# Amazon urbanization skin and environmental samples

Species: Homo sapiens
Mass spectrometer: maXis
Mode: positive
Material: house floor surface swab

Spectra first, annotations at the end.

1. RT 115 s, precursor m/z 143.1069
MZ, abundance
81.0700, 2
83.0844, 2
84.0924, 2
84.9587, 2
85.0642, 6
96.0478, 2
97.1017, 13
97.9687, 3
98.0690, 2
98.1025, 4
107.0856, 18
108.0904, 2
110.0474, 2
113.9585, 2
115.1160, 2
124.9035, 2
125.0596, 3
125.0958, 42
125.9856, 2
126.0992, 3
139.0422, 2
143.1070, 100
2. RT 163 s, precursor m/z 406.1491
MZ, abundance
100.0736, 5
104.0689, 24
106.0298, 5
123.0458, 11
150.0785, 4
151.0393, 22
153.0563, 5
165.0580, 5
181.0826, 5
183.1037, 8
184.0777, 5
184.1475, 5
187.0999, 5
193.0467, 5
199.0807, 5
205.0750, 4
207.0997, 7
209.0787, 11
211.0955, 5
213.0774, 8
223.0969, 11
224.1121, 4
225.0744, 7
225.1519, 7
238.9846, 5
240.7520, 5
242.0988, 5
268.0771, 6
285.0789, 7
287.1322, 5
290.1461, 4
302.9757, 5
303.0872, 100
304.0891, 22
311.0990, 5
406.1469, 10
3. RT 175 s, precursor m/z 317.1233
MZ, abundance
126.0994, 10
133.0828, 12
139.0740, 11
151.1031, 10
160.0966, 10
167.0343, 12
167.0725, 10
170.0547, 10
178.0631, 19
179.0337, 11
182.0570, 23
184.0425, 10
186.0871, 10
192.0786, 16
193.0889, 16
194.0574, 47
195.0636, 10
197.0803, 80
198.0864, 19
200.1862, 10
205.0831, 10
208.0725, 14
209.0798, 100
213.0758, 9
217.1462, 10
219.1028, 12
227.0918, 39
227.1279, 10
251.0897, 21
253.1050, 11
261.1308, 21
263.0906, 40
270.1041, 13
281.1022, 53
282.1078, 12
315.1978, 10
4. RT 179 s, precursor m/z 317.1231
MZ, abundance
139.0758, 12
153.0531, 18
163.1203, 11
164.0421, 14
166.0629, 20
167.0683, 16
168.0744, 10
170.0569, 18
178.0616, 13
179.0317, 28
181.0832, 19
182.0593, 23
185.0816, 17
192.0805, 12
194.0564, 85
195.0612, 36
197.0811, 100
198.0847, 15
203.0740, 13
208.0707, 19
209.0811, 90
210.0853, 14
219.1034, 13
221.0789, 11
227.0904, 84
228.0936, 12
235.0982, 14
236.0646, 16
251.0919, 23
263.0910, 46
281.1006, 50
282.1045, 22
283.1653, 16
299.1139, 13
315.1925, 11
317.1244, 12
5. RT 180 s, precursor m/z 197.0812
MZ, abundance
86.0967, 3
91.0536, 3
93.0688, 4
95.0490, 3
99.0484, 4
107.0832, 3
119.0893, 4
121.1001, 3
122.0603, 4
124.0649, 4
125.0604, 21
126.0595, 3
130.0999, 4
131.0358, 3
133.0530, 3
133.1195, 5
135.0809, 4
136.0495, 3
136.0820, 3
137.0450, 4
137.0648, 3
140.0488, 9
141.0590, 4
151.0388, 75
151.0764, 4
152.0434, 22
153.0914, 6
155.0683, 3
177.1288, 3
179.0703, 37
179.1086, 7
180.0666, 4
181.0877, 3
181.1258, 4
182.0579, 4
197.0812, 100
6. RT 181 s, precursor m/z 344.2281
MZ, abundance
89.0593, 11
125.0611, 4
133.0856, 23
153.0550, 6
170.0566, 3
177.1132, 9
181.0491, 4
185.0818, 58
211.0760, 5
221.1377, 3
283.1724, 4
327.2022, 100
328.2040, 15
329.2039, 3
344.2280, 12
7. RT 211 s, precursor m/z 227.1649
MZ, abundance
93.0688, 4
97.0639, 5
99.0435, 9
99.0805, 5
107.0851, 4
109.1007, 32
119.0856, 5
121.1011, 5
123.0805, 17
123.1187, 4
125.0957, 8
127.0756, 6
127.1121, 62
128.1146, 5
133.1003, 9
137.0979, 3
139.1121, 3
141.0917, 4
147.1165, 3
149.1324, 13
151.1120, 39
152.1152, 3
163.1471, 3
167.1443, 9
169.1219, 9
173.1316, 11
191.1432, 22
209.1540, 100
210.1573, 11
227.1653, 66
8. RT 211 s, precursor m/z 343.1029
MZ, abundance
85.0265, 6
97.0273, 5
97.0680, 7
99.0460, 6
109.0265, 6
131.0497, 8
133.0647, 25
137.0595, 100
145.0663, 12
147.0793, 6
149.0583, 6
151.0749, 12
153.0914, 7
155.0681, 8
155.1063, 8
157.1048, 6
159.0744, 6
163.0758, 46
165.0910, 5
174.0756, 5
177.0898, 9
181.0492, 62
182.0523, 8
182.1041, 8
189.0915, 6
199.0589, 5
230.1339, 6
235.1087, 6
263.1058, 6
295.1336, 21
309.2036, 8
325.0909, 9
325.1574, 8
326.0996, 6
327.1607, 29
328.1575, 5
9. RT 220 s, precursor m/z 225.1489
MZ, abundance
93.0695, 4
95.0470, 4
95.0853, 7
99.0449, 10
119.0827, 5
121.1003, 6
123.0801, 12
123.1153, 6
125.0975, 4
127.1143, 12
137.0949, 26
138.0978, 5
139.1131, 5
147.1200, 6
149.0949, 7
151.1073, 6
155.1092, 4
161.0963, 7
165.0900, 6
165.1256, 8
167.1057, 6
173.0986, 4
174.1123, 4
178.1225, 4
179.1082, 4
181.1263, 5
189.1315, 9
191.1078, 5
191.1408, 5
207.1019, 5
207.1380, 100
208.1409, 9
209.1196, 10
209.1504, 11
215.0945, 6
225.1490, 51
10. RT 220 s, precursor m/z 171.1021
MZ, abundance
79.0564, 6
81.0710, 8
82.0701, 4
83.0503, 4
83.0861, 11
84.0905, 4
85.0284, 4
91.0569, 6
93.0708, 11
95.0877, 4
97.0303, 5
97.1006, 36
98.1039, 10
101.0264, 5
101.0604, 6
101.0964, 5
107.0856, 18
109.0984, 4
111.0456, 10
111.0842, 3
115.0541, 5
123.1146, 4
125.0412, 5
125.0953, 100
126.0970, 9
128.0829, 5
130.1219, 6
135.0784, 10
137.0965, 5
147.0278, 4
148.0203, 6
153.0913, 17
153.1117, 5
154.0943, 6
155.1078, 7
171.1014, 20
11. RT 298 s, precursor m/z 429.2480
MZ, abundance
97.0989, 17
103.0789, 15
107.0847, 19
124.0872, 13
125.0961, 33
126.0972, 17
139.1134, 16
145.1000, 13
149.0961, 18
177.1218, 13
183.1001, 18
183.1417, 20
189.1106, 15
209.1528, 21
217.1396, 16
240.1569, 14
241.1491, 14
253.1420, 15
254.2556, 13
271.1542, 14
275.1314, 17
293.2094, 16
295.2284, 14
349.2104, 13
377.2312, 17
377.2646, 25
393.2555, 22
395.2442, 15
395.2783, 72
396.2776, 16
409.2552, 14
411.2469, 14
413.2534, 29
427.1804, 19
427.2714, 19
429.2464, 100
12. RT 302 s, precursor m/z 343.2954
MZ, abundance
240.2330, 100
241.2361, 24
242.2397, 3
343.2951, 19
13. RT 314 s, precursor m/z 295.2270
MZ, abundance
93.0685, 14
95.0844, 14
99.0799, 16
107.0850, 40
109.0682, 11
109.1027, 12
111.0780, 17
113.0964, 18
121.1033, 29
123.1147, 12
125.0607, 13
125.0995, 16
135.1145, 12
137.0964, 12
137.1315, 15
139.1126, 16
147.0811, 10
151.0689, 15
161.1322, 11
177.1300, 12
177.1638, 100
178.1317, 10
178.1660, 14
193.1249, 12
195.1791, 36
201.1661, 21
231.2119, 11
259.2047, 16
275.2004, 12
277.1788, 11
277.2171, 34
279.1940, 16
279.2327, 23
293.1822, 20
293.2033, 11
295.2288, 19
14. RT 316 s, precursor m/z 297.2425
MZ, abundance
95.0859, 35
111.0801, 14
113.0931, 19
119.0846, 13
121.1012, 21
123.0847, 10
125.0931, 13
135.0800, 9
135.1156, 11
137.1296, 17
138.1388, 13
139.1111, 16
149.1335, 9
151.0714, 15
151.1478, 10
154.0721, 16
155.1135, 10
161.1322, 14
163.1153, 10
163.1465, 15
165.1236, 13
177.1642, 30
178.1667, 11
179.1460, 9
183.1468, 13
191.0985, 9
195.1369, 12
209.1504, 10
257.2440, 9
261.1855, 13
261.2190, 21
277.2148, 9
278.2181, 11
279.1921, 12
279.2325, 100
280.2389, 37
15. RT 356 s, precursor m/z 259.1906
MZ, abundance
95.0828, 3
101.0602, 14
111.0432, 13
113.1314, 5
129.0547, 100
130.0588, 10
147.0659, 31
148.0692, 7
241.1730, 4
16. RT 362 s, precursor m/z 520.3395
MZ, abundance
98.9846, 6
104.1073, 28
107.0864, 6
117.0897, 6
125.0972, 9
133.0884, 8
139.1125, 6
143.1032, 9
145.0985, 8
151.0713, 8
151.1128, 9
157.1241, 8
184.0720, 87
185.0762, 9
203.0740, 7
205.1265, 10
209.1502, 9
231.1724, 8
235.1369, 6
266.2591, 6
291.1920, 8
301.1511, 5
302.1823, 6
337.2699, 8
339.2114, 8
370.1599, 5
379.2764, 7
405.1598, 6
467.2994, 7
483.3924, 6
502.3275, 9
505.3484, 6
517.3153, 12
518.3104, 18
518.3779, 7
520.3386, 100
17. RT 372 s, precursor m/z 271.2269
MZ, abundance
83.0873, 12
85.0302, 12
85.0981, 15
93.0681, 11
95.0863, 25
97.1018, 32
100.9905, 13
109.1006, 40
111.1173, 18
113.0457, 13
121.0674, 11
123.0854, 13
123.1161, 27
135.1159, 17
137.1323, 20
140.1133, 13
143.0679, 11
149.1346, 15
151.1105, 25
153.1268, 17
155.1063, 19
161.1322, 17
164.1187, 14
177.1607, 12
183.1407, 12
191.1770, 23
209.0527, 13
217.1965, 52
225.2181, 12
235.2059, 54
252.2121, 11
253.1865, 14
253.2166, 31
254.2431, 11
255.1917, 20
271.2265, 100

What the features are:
1 (143.1069): C8H15O2+; most likely C8H14O2 as [M+H]+. No structure assigned.
Peak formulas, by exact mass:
143.1070: precursor
125.0958: C8H13O+ (H2O lost)
107.0856: C8H11+ (2 H2O lost)
97.1017: C7H13+ (CH2O2 lost)
85.0642: C5H9O+ (C3H6O lost)
81.0700: C6H9+ (C2H6O2 lost)
Structure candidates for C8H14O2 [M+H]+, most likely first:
gamma-Octanolactone, CCCCC1CCC(=O)O1: 0.05
3,6-Octanedione, CCC(=O)CCC(=O)CC: 0.04
6-methylheptane-2,5-dione, CC(=O)CCC(=O)C(C)C: 0.04
3-methylheptane-2,6-dione, CC(=O)CCC(C)C(C)=O: 0.03
2,5-Octanedione, CCCC(=O)CCC(C)=O: 0.03
none of these: 0.81
2 (406.1491): No confident match or formula.
3 (317.1233): C14H21O8+; most likely C14H20O8 as [M+H]+. No structure assigned.
Peak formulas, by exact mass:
281.1022: C14H17O6+ (2 H2O lost)
263.0906: C14H15O5+ (3 H2O lost)
251.0897: C13H15O5+ (CH6O3 lost)
227.1279: C12H19O4+ (C2H2O4 lost)
227.0918: C11H15O5+ (C3H6O3 lost)
219.1028: C13H15O3+ (CH6O5 lost)
213.0758: C10H13O5+
209.0798: C11H13O4+
208.0725: C11H12O4+•
197.0803: C10H13O4+
194.0574: C10H10O4+•
192.0786: C11H12O3+•
182.0570: C9H10O4+•
178.0631: C10H10O3+•
167.0343: C8H7O4+
4 (317.1231): C14H21O8+; most likely C14H20O8 as [M+H]+. No structure assigned. (p = 0.96).
Peak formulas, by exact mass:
317.1244: precursor
299.1139: C14H19O7+ (H2O lost)
281.1006: C14H17O6+ (2 H2O lost)
263.0910: C14H15O5+ (3 H2O lost)
251.0919: C13H15O5+ (CH6O3 lost)
227.0904: C11H15O5+ (C3H6O3 lost)
209.0811: C11H13O4+
197.0811: C10H13O4+
194.0564: C10H10O4+•
185.0816: C9H13O4+
178.0616: C10H10O3+•
170.0569: C8H10O4+•
166.0629: C9H10O3+•
139.0758: C8H11O2+
5 (197.0812): C10H13O4+; most likely C10H12O4 as [M+H]+. No structure assigned. (p = 0.90).
Peak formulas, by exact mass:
197.0812: precursor
179.0703: C10H11O3+ (H2O lost)
153.0914: C9H13O2+ (CO2 lost)
151.0764: C9H11O2+ (CH2O2 lost)
151.0388: C8H7O3+ (C2H6O lost)
135.0809: C9H11O+ (CH2O3 lost)
125.0604: C7H9O2+ (C3H4O2 lost)
95.0490: C6H7O+
93.0688: C7H9+
91.0536: C7H7+
Structure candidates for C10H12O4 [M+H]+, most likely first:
beta-Hydroxypropiovanillone, COc1cc(C(=O)CCO)ccc1O: 0.34
Ethyl vanillate, CCOC(=O)c1ccc(O)c(OC)c1: 0.07
2,4'-dihydroxy-3'-methoxypropiophenone, COc1cc(C(=O)C(C)O)ccc1O: 0.03
none of these: 0.56
6 (344.2281): [M+NH4]+ of C14H30O8: heptaethylene glycol, OCCOCCOCCOCCOCCOCCOCCO. Class: Organooxygen compounds. (p = 0.92).
Peak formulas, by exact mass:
344.2280: precursor
327.2022: C14H31O8+ (NH3 lost)
185.0818: C9H13O4+
177.1132: C8H17O4+ (*CCOCCOCCOCCO)
153.0550: C8H9O3+
133.0856: C6H13O3+ (*CCOCCOCCO)
89.0593: C4H9O2+ (*CCOCCO)
Structure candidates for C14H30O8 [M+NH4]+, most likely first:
heptaethylene glycol, OCCOCCOCCOCCOCCOCCOCCO: 0.92
none of these: 0.08
7 (227.1649): C13H23O3+; most likely C13H22O3 as [M+H]+. No structure assigned. (p = 0.89).
Peak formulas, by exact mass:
227.1653: precursor
209.1540: C13H21O2+ (H2O lost)
191.1432: C13H19O+ (2 H2O lost)
173.1316: C13H17+ (3 H2O lost)
169.1219: C10H17O2+ (C3H6O lost)
151.1120: C10H15O+ (C3H8O2 lost)
149.1324: C11H17+ (C2H6O3 lost)
141.0917: C8H13O2+ (C5H10O lost)
133.1003: C10H13+ (C3H10O3 lost)
127.1121: C8H15O+
127.0756: C7H11O2+
125.0957: C8H13O+
123.0805: C8H11O+
121.1011: C9H13+
119.0856: C9H11+
109.1007: C8H13+
99.0805: C6H11O+
99.0435: C5H7O2+
97.0639: C6H9O+
93.0688: C7H9+
Structure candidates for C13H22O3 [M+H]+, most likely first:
6,6-dimethyl-2,5,10-undecanetrione, CC(=O)CCCC(C)(C)C(=O)CCC(C)=O: 0.19
none of these: 0.81
8 (343.1029): The ion is C15H19O9+.
Peak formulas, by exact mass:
325.0909: C15H17O8+ (H2O lost)
199.0589: C9H11O5+
189.0915: C12H13O2+
181.0492: C9H9O4+
177.0898: C11H13O2+
165.0910: C10H13O2+
163.0758: C10H11O2+
155.1063: C9H15O2+
153.0914: C9H13O2+
151.0749: C9H11O2+
147.0793: C10H11O+
137.0595: C8H9O2+
133.0647: C9H9O+
131.0497: C9H7O+
97.0273: C5H5O2+
Structure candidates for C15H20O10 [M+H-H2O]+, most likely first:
COc1cc(C(=O)OCC2OC(O)C(O)C(O)C2O)cc(OC)c1O: 0.30
Benzoic acid + 1O, 2MeO, O-Hex, COc1cc(C(=O)OC2OC(CO)C(O)C(O)C2O)cc(OC)c1O: 0.06
none of these: 0.64
9 (225.1489): The ion is C13H21O3+. (p = 0.99).
Peak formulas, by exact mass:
225.1490: precursor
207.1380: C13H19O2+ (H2O lost)
191.1078: C12H15O2+ (CH6O lost)
167.1057: C10H15O2+ (C3H6O lost)
165.0900: C10H13O2+ (C3H8O lost)
161.0963: C11H13O+ (C2H8O2 lost)
149.0949: C10H13O+ (C3H8O2 lost)
137.0949: C9H13O+ (C4H8O2 lost)
123.0801: C8H11O+
121.1003: C9H13+
99.0449: C5H7O2+
95.0853: C7H11+
93.0695: C7H9+
10 (171.1021): The ion is C9H15O3+. (p = 0.98).
Peak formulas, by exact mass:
171.1014: precursor
153.0913: C9H13O2+ (H2O lost)
125.0953: C8H13O+ (CH2O2 lost)
107.0856: C8H11+ (CH2O2 + H2O lost)
101.0964: C6H13O+ (C3H2O2 lost)
101.0604: C5H9O2+ (C4H6O lost)
97.1006: C7H13+ (C2H2O3 lost)
93.0708: C7H9+ (C2H6O3 lost)
85.0284: C4H5O2+ (C5H10O lost)
83.0861: C6H11+ (C3H4O3 lost)
81.0710: C6H9+ (C3H6O3 lost)
11 (429.2480): No annotation.
12 (343.2954): The ion is C19H39N2O3+. Class: Carboxylic acids and derivatives.
Peak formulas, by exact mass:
343.2951: precursor
240.2330: C15H30NO+
13 (295.2270): The ion is C18H31O3+. (p = 0.98).
Peak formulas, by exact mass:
295.2288: precursor
279.1940: C17H27O3+ (CH4 lost)
277.2171: C18H29O2+ (H2O lost)
259.2047: C18H27O+ (2 H2O lost)
231.2119: C17H27+ (CH2O2 + H2O lost)
177.1638: C13H21+
161.1322: C12H17+
147.0811: C10H11O+
139.1126: C9H15O+
137.1315: C10H17+
137.0964: C9H13O+
125.0607: C7H9O2+
113.0964: C7H13O+
107.0850: C8H11+
99.0799: C6H11O+
95.0844: C7H11+
14 (297.2425): The ion is C18H33O3+.
Peak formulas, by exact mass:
279.2325: C18H31O2+ (H2O lost)
195.1369: C12H19O2+
177.1642: C13H21+
161.1322: C12H17+
151.1478: C11H19+
149.1335: C11H17+
139.1111: C9H15O+
135.0800: C9H11O+
121.1012: C9H13+
119.0846: C9H11+
111.0801: C7H11O+
95.0859: C7H11+
15 (259.1906): C14H27O4+; most likely C14H26O4 as [M+H]+. No structure assigned. Class: Fatty Acyls.
Peak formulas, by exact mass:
147.0659: C6H11O4+
129.0547: C6H9O3+
113.1314: C8H17+
111.0432: C6H7O2+
101.0602: C5H9O2+
Structure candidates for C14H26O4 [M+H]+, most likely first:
Diisobutyl adipate, CC(C)COC(=O)CCCCC(=O)OCC(C)C: 0.29
dibutyladipate, CCCCOC(=O)CCCCC(=O)OCCCC: 0.07
Mono(2-ethylhexyl) adipate, CCCCC(CC)COC(=O)CCCCC(=O)O: 0.05
none of these: 0.59
16 (520.3395): Lipid: LPC 18:2 (C26H50NO7P, [M+H]+).
Peak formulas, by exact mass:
520.3386: precursor
502.3275: C26H49NO6P+ (H2O lost)
184.0720: C5H15NO4P+
151.1128: C10H15O+
139.1125: C9H15O+
125.0972: C8H13O+
107.0864: C8H11+
104.1073: C5H14NO+
98.9846: H4O4P+
17 (271.2269): The ion is C16H31O3+.
Peak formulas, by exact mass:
271.2265: precursor
253.2166: C16H29O2+ (H2O lost)
235.2059: C16H27O+ (2 H2O lost)
217.1965: C16H25+ (3 H2O lost)
155.1063: C9H15O2+
153.1268: C10H17O+
137.1323: C10H17+
135.1159: C10H15+
123.1161: C9H15+
111.1173: C8H15+
109.1006: C8H13+
97.1018: C7H13+
95.0863: C7H11+
